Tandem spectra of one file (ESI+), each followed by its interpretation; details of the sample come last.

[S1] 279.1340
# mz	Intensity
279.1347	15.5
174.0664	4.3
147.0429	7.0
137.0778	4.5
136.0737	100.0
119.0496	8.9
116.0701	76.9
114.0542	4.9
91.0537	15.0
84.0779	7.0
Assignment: Level 3: C14H18N2O4 | [M+H]+ | tyrosyl-proline or isomer | NC(Cc1ccc(O)cc1)C(=O)N1CCCC1C(=O)O. Retention 0.7 min.
Assigned peaks: 91.0537 = C7H7+; 114.0542 = C5H8NO2+; 116.0701 = C5H10NO2+; 119.0496 = C8H7O+; 136.0737 = C8H10NO+; 147.0429 = C9H7O2+

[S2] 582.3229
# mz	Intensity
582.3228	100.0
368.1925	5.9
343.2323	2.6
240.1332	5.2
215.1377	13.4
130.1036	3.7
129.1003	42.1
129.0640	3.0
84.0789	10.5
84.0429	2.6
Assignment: Ion C26H44N7O8+, likely [M+H]+ of C26H43N7O8; structure open. (p = 0.99). Retention 0.7 min.
Assigned peaks: 84.0429 = C4H6NO+; 84.0789 = C5H10N+; 129.0640 = C5H9N2O2+; 129.1003 = C6H13N2O+; 215.1377 = C10H19N2O3+; 368.1925 = C16H26N5O5+; 582.3228 = C26H44N7O8+ precursor

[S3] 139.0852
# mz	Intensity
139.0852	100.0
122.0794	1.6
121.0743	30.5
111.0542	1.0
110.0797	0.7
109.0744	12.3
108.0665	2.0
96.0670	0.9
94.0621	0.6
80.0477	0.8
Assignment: Ion C7H11N2O+, likely [M+H]+ of C7H10N2O; structure open. (p = 0.93). Retention 0.7 min.
Possible structures for C7H10N2O [M+H]+ (probability): 2-(3-methylpyrazin-2-yl)ethanol, Cc1nccnc1CCO, p=24%; 2-(6-methylpyrazin-2-yl)ethanol, Cc1cncc(CCO)n1, p=21%; 2-(5-methylpyrazin-2-yl)ethanol, Cc1cnc(CCO)cn1, p=5%; 3-(2-methyl-1H-imidazol-5-yl)prop-2-en-1-ol, Cc1ncc(C=CCO)[nH]1, p=3%; not listed, p=47%
Assigned peaks: 109.0744 = C6H9N2+ (loss of CH2O); 121.0743 = C7H9N2+ (loss of H2O); 139.0852 = C7H11N2O+ precursor

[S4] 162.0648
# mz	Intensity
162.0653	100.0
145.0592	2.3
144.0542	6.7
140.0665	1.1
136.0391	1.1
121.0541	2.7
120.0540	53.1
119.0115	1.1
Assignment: Ion C8H8N3O+, likely [M+H]+ of C8H7N3O; structure open. (p = 0.97). Retention 0.7 min.
Possible structures for C8H7N3O [M+H]+ (probability): 4-Acetylimidazo[4,5-c]pyridine, CC(=O)c1nccc2nc[nH]c12, p=18%; 1-(7H-pyrrolo[2,3-d]pyrimidin-4-yl)ethanone, CC(=O)c1ncnc2[nH]ccc12, p=3%; not listed, p=79%
Assigned peaks: 120.0540 = C6H6N3+ (loss of C2H2O); 144.0542 = C8H6N3+ (loss of H2O); 162.0653 = C8H8N3O+ precursor

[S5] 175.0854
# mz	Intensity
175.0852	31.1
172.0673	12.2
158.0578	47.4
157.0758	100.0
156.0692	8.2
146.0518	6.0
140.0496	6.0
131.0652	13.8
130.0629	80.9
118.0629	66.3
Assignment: Ion C10H11N2O+, likely [M+H]+ of C10H10N2O; structure open. (p = 0.96). Retention 0.7 min.
Possible structures for C10H10N2O [M+H]+ (probability): 2-amino-1-(1H-indol-3-yl)ethanone, NCC(=O)c1c[nH]c2ccccc12, p=33%; not listed, p=67%
Assigned peaks: 118.0629 = C8H8N+ (loss of C2H3NO); 130.0629 = C9H8N+ (loss of CH3NO); 140.0496 = C10H6N+ (loss of H2O + NH3); 157.0758 = C10H9N2+ (loss of H2O); 158.0578 = C10H8NO+ (loss of NH3); 175.0852 = C10H11N2O+ precursor

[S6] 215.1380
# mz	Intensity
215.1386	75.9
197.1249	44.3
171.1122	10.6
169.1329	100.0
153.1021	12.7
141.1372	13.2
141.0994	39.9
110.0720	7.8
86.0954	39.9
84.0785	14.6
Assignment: Best ion formula, uncertain: C10H19N2O3+. (p = 0.82). Retention 0.8 min.
Assigned peaks: 84.0785 = C5H10N+; 86.0954 = C5H12N+; 141.0994 = C7H13N2O+ (loss of C3H6O2); 141.1372 = C8H17N2+ (loss of C2H2O3); 153.1021 = C8H13N2O+ (loss of C2H6O2); 169.1329 = C9H17N2O+ (loss of CH2O2); 171.1122 = C8H15N2O2+ (loss of C2H4O); 197.1249 = C10H17N2O2+ (loss of H2O); 215.1386 = C10H19N2O3+ precursor

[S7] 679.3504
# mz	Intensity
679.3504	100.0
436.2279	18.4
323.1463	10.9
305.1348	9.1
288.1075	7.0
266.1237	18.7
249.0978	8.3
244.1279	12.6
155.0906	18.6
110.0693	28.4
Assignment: Ion C29H47N10O9+, likely [M+H]+ of C29H46N10O9; structure open. (p = 0.99). Retention 0.8 min.
Possible structures for C29H46N10O9 [M+H]+ (probability): CC(C)CC(NC(=O)CNC(=O)C(CCC(N)=O)NC(=O)C(N)Cc1cnc[nH]1)C(=O)N1CCCC1C(=O)NC(CCC(N)=O)C(=O)O, p=19%; CCC(C)C(NC(=O)CNC(=O)C(CCC(N)=O)NC(=O)C(N)Cc1cnc[nH]1)C(=O)N1CCCC1C(=O)NC(CCC(N)=O)C(=O)O (in silico), p=5%; not listed, p=76%
Assigned peaks: 110.0693 = C5H8N3+; 155.0906 = C6H11N4O+; 679.3504 = C29H47N10O9+ precursor

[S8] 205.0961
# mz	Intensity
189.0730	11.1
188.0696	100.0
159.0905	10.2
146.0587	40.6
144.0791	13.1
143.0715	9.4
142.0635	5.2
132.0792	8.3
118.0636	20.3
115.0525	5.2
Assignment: Putatively Tryptophan (C11H12N2O2, [M+H]+): NC(Cc1c[nH]c2ccccc12)C(=O)O The isomer O=C(O)CNCc1c[nH]c2ccccc12 fits about as well. Retention 0.8 min.
Assigned peaks: 115.0525 = C9H7+ (loss of C2H6N2O2); 118.0636 = C8H8N+ (loss of C3H5NO2); 132.0792 = C9H10N+ (loss of C2H3NO2); 142.0635 = C10H8N+ (loss of CH5NO2); 144.0791 = C10H10N+ (loss of CH3NO2); 146.0587 = C9H8NO+ (loss of C2H5NO); 159.0905 = C10H11N2+ (loss of CH2O2); 188.0696 = C11H10NO2+ (loss of NH3)

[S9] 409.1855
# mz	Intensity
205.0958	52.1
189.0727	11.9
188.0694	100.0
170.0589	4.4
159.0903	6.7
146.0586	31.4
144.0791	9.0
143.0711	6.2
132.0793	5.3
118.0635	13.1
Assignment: Composition C22H25N4O4+; not identified further. Likely class: Indoles and derivatives. (p = 0.99). Retention 0.8 min.
Assigned peaks: 118.0635 = C8H8N+; 132.0793 = C9H10N+; 144.0791 = C10H10N+; 146.0586 = C9H8NO+; 159.0903 = C10H11N2+; 170.0589 = C11H8NO+; 188.0694 = C11H10NO2+; 205.0958 = C11H13N2O2+

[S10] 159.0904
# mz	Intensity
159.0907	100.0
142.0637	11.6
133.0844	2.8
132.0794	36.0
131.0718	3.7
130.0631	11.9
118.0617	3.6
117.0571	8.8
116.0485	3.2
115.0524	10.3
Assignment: Ion C10H11N2+, likely [M+H]+ of C10H10N2; structure open. (p = 0.91). Retention 0.8 min.
Possible structures for C10H10N2 [M+H]+ (probability): 1,2,3,4-tetrahydropyrrolo[2,3-b]indole, c1ccc2c3c([nH]c2c1)NCC3, p=39%; 3-(aziridin-2-yl)-1H-indole, c1ccc2c(C3CN3)c[nH]c2c1, p=10%; 2-(1H-indol-3-yl)ethanimine, N=CCc1c[nH]c2ccccc12, p=6%; not listed, p=45%
Assigned peaks: 115.0524 = C9H7+ (loss of CH4N2); 116.0485 = C8H6N+ (loss of C2H5N); 130.0631 = C9H8N+ (loss of CH3N); 132.0794 = C9H10N+ (loss of HCN); 142.0637 = C10H8N+ (loss of NH3); 159.0907 = C10H11N2+ precursor

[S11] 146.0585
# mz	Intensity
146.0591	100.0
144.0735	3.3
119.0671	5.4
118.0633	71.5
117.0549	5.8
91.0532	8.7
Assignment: Composition C9H8NO+; not identified further. May be an in-source fragment. (p = 1.00). Retention 0.8 min.
Assigned peaks: 91.0532 = C7H7+ (loss of C2HNO); 118.0633 = C8H8N+ (loss of CO); 146.0591 = C9H8NO+ precursor

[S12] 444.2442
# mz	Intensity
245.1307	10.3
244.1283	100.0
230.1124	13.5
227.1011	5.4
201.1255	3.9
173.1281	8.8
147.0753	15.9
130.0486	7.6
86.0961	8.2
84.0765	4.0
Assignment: Ion C19H34N5O7+, likely [M+H]+ of C19H33N5O7; structure open. (p = 0.97). Retention 0.9 min.
Possible structures for C19H33N5O7 [M+H]+ (probability): CCC(C)C(NC(=O)C(N)CO)C(=O)N1CCCC1C(=O)NC(CCC(N)=O)C(=O)O (in silico), p=13%; CC(C)CC(NC(=O)C(N)CO)C(=O)N1CCCC1C(=O)NC(CCC(N)=O)C(=O)O (in silico), p=6%; not listed, p=81%
Assigned peaks: 86.0961 = C5H12N+; 130.0486 = C5H8NO3+; 147.0753 = C5H11N2O3+; 173.1281 = C8H17N2O2+; 227.1011 = C10H15N2O4+

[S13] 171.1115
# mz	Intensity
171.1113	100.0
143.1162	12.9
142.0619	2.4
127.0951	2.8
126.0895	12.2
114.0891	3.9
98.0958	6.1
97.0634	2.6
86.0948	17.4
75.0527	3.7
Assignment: Ion C8H15N2O2+, likely [M+H]+ of C8H14N2O2; structure open. (p = 0.97). Retention 0.9 min.
Possible structures for C8H14N2O2 [M+H]+ (probability): CCC(C)C1NC(=O)CNC1=O, p=23%; 3-(2-methylpropyl)piperazine-2,5-dione, CC(C)CC1NC(=O)CNC1=O, p=18%; 3,3-diethylpiperazine-2,5-dione, CCC1(CC)NC(=O)CNC1=O, p=8%; 3-butylpiperazine-2,5-dione, CCCCC1NC(=O)CNC1=O, p=5%; not listed, p=46%
Assigned peaks: 86.0948 = C5H12N+ (loss of C3H3NO2); 97.0634 = C6H9O+ (loss of C2H6N2O); 98.0958 = C6H12N+ (loss of C2H3NO2); 114.0891 = C6H12NO+ (loss of C2H3NO); 126.0895 = C7H12NO+ (loss of CH3NO); 143.1162 = C7H15N2O+ (loss of CO); 171.1113 = C8H15N2O2+ precursor

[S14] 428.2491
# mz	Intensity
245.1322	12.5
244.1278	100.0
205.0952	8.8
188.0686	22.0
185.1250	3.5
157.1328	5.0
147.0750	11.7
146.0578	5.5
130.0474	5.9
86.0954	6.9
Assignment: Ion C19H34N5O6+, likely [M+H]+ of C19H33N5O6; structure open. (p = 0.97). Retention 0.9 min.
Possible structures for C19H33N5O6 [M+H]+ (probability): CC(C)CC(NC(=O)C(C)N)C(=O)N1CCCC1C(=O)NC(CCC(N)=O)C(=O)O (in silico), p=13%; CCC(C)C(NC(=O)C(C)N)C(=O)N1CCCC1C(=O)NC(CCC(N)=O)C(=O)O (in silico), p=8%; not listed, p=79%
Assigned peaks: 86.0954 = C5H12N+; 130.0474 = C5H8NO3+; 146.0578 = C9H8NO+; 147.0750 = C5H11N2O3+; 157.1328 = C8H17N2O+; 188.0686 = C11H10NO2+; 205.0952 = C11H13N2O2+; 244.1278 = C10H18N3O4+

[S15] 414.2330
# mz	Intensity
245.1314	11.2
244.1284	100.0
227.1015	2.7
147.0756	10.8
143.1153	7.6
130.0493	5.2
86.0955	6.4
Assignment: Ion C18H32N5O6+, likely [M+H]+ of C18H31N5O6; structure open. (p = 0.99). Retention 0.9 min.
Possible structures for C18H31N5O6 [M+H]+ (probability): CCC(C)C(NC(=O)CN)C(=O)N1CCCC1C(=O)NC(CCC(N)=O)C(=O)O (in silico), p=11%; CC(C)CC(NC(=O)CN)C(=O)N1CCCC1C(=O)NC(CCC(N)=O)C(=O)O (in silico), p=5%; not listed, p=84%
Assigned peaks: 86.0955 = C5H12N+; 130.0493 = C5H8NO3+; 143.1153 = C7H15N2O+; 147.0756 = C5H11N2O3+

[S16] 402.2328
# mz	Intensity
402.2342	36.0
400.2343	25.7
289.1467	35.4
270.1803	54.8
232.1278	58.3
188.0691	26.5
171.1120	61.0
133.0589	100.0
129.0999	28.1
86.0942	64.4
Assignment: Ion C17H32N5O6+, likely [M+H]+ of C17H31N5O6; structure open. (p = 0.98). Retention 0.9 min.
Possible structures for C17H31N5O6 [M+H]+ (probability): CCC(C)C(N)C(=O)NCC(=O)NC(C(=O)NC(CC(N)=O)C(=O)O)C(C)C (in silico), p=7%; CC(C)CC(N)C(=O)NCC(=O)NC(C(=O)NC(CC(N)=O)C(=O)O)C(C)C (in silico), p=5%; not listed, p=88%
Assigned peaks: 86.0942 = C5H12N+; 129.0999 = C6H13N2O+; 133.0589 = C4H9N2O3+; 171.1120 = C8H15N2O2+; 188.0691 = C11H10NO2+; 232.1278 = C9H18N3O4+; 270.1803 = C13H24N3O3+; 289.1467 = C11H21N4O5+; 402.2342 = C17H32N5O6+ precursor

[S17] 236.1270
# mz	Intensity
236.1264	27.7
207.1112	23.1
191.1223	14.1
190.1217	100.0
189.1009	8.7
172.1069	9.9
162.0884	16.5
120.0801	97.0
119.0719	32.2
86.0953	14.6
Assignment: Ion C13H18NO3+, likely [M+H]+ of C13H17NO3; structure open. (p = 0.96). Retention 1.0 min.
Assigned peaks: 86.0953 = C5H12N+; 120.0801 = C8H10N+; 162.0884 = C10H12NO+ (loss of C3H6O2); 190.1217 = C12H16NO+ (loss of CH2O2); 236.1264 = C13H18NO3+ precursor

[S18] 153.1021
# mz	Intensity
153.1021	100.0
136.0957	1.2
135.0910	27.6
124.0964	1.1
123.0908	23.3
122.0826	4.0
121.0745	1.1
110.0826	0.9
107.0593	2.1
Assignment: Composition C8H13N2O+; not identified further. (p = 1.00). Retention 1.1 min.
Assigned peaks: 107.0593 = C6H7N2+ (loss of C2H6O); 121.0745 = C7H9N2+ (loss of CH4O); 123.0908 = C7H11N2+ (loss of CH2O); 135.0910 = C8H11N2+ (loss of H2O); 153.1021 = C8H13N2O+ precursor

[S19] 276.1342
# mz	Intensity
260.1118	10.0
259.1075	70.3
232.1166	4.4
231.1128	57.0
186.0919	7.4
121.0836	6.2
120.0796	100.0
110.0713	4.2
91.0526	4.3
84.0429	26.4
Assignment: Composition C14H18N3O3+; not identified further. (p = 1.00). Retention 1.2 min.
Possible structures for C14H17N3O3 [M+H]+ (probability): Cyclo(S-Phe-S-Gln), NC(=O)CCC1NC(=O)C(Cc2ccccc2)NC1=O, p=30%; not listed, p=70%
Assigned peaks: 84.0429 = C4H6NO+; 91.0526 = C7H7+; 120.0796 = C8H10N+; 231.1128 = C13H15N2O2+ (loss of CH3NO); 259.1075 = C14H15N2O3+ (loss of NH3)

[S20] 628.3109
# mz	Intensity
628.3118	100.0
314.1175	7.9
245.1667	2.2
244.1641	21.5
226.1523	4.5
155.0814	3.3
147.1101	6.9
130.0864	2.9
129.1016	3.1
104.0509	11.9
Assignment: Ion C27H46N7O8S+, likely [M+H]+ of C27H45N7O8S; structure open. (p = 0.93). Retention 1.2 min.
Possible structures for C27H45N7O8S [M+H]+ (probability): CSCCC(NC(=O)C(C)NC(=O)C1CCC(=O)N1)C(=O)NC(C)C(=O)N1CCCC1C(=O)NC(CCCCN)C(=O)O (in silico), p=20%; not listed, p=80%
Assigned peaks: 104.0509 = C4H10NS+; 129.1016 = C6H13N2O+; 130.0864 = C6H12NO2+; 155.0814 = C7H11N2O2+; 226.1523 = C11H20N3O2+; 244.1641 = C11H22N3O3+; 628.3118 = C27H46N7O8S+ precursor

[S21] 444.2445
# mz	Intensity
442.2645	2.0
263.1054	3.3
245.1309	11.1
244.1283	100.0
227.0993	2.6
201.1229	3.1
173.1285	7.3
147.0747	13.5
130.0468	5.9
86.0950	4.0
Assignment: Ion C19H34N5O7+, likely [M+H]+ of C19H33N5O7; structure open. (p = 0.98). Retention 1.2 min.
Possible structures for C19H33N5O7 [M+H]+ (probability): CCC(C)C(NC(=O)C(N)CO)C(=O)N1CCCC1C(=O)NC(CCC(N)=O)C(=O)O (in silico), p=13%; CC(C)CC(NC(=O)C(N)CO)C(=O)N1CCCC1C(=O)NC(CCC(N)=O)C(=O)O (in silico), p=6%; not listed, p=81%
Assigned peaks: 147.0747 = C5H11N2O3+

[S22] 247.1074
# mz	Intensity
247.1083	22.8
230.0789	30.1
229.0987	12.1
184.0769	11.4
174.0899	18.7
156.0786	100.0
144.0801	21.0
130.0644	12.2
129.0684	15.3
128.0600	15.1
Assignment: Ion C13H15N2O3+, likely [M+H]+ of C13H14N2O3; structure open. (p = 0.91). Retention 1.3 min.
Possible structures for C13H14N2O3 [M+H]+ (probability): O=C(O)C1Cc2c([nH]c3ccccc23)C(CO)N1, p=43%; 2-amino-5-(1H-indol-3-yl)-4-oxopentanoic acid, NC(CC(=O)Cc1c[nH]c2ccccc12)C(=O)O, p=4%; not listed, p=53%
Assigned peaks: 129.0684 = C10H9+; 130.0644 = C9H8N+; 144.0801 = C10H10N+; 156.0786 = C11H10N+ (loss of C2H5NO3); 174.0899 = C11H12NO+ (loss of C2H3NO2); 230.0789 = C13H12NO3+ (loss of NH3)

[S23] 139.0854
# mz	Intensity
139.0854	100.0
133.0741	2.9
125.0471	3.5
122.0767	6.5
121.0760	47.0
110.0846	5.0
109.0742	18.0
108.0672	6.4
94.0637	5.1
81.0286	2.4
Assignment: Ion C7H11N2O+, likely [M+H]+ of C7H10N2O; structure open. (p = 0.91). Retention 1.3 min.
Possible structures for C7H10N2O [M+H]+ (probability): 2-(3-methylpyrazin-2-yl)ethanol, Cc1nccnc1CCO, p=23%; 2-(6-methylpyrazin-2-yl)ethanol, Cc1cncc(CCO)n1, p=21%; 2-(5-methylpyrazin-2-yl)ethanol, Cc1cnc(CCO)cn1, p=5%; 3-(2-methyl-1H-imidazol-5-yl)prop-2-en-1-ol, Cc1ncc(C=CCO)[nH]1, p=3%; not listed, p=48%
Assigned peaks: 94.0637 = C6H8N+ (loss of CH3NO); 109.0742 = C6H9N2+ (loss of CH2O); 121.0760 = C7H9N2+ (loss of H2O); 139.0854 = C7H11N2O+ precursor

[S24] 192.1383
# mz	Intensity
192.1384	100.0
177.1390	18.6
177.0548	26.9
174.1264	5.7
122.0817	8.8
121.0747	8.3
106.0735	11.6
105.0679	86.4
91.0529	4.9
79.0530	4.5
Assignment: Composition C12H18NO+; not identified further. Likely class: Benzene and substituted derivatives. (p = 0.97). Retention 1.3 min.
Assigned peaks: 79.0530 = C6H7+; 91.0529 = C7H7+; 105.0679 = C8H9+ (loss of C4H9NO); 174.1264 = C12H16N+ (loss of H2O); 192.1384 = C12H18NO+ precursor

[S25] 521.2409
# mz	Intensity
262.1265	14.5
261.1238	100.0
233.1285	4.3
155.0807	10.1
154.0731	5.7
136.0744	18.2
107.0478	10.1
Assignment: Composition C28H33N4O6+; not identified further. (p = 1.00). Retention 1.4 min.
Assigned peaks: 107.0478 = C7H7O+; 136.0744 = C8H10NO+; 155.0807 = C7H11N2O2+; 233.1285 = C18H17+; 261.1238 = C19H17O+

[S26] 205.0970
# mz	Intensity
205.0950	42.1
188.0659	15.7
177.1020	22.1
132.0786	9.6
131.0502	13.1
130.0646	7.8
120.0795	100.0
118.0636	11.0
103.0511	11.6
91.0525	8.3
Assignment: Composition C11H13N2O2+; not identified further. (p = 1.00). Retention 1.4 min.
Possible structures for C11H12N2O2 [M+H]+ (probability): O=C1CNC(=O)C(Cc2ccccc2)N1, p=25%; not listed, p=75%
Assigned peaks: 91.0525 = C7H7+; 118.0636 = C8H8N+ (loss of C3H5NO2); 120.0795 = C8H10N+ (loss of C3H3NO2); 130.0646 = C9H8N+ (loss of C2H5NO2); 132.0786 = C9H10N+ (loss of C2H3NO2); 177.1020 = C10H13N2O+ (loss of CO); 205.0950 = C11H13N2O2+ precursor

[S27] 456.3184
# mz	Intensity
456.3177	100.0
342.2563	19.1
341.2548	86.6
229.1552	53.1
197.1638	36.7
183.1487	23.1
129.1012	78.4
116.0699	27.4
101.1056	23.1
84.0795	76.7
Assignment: Ion C22H42N5O5+, likely [M+H]+ of C22H41N5O5; structure open. (p = 0.99). Retention 1.4 min.
Possible structures for C22H41N5O5 [M+H]+ (probability): CC(C)CC(NC(=O)C(NC(=O)C(N)CCCCN)C(C)C)C(=O)N1CCCC1C(=O)O (in silico), p=9%; CCC(C)C(NC(=O)C(NC(=O)C(N)CCCCN)C(C)C)C(=O)N1CCCC1C(=O)O (in silico), p=3%; not listed, p=88%
Assigned peaks: 84.0795 = C5H10N+; 101.1056 = C5H13N2+; 116.0699 = C5H10NO2+; 129.1012 = C6H13N2O+; 183.1487 = C10H19N2O+; 197.1638 = C11H21N2O+; 229.1552 = C16H21O+; 456.3177 = C22H42N5O5+ precursor

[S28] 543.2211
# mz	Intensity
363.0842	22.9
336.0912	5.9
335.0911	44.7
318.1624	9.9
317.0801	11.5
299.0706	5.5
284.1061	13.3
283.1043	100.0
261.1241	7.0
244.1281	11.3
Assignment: Composition C28H32N4NaO6+; not identified further. Likely class: Carboxylic acids and derivatives. (p = 0.98). Retention 1.6 min.
Assigned peaks: 299.0706 = C12H12N4NaO4+; 363.0842 = C21H15O6+

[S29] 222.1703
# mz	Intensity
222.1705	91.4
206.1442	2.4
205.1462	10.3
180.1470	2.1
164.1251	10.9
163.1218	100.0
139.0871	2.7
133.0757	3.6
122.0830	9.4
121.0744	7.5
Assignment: Ion C11H20N5+, likely [M+H]+ of C11H19N5; structure open. (p = 0.99). Retention 1.6 min.
Assigned peaks: 121.0744 = C7H9N2+; 163.1218 = C10H15N2+ (loss of CH5N3); 222.1705 = C11H20N5+ precursor

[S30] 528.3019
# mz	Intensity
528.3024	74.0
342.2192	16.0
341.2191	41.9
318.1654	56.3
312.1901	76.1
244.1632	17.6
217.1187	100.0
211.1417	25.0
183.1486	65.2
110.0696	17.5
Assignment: Ion C24H42N5O8+, likely [M+H]+ of C24H41N5O8; structure open. (p = 0.96). Retention 1.6 min.
Possible structures for C24H41N5O8 [M+H]+ (probability): CCC(C)C(NC(=O)C1CCCN1)C(=O)NC(C(=O)N1CCCC1C(=O)NC(C(=O)O)C(C)O)C(C)O (in silico), p=8%; CC(C)CC(NC(=O)C1CCCN1)C(=O)NC(C(=O)N1CCCC1C(=O)NC(C(=O)O)C(C)O)C(C)O (in silico), p=5%; not listed, p=87%
Assigned peaks: 110.0696 = C5H8N3+; 183.1486 = C10H19N2O+; 211.1417 = C11H19N2O2+; 244.1632 = C11H22N3O3+; 312.1901 = C15H26N3O4+; 341.2191 = C21H29N2O2+; 342.2192 = C13H32N3O7+; 528.3024 = C24H42N5O8+ precursor

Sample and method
Organism or sample type: Enterococcus faecium
MS platform: maXis 4G
Study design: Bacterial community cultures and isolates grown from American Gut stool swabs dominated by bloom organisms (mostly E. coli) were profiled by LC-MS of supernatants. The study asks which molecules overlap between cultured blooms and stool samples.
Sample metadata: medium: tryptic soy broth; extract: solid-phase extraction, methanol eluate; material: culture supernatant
Title: AMG Bloom Attack
Keywords: bacteria, cultures, bloom
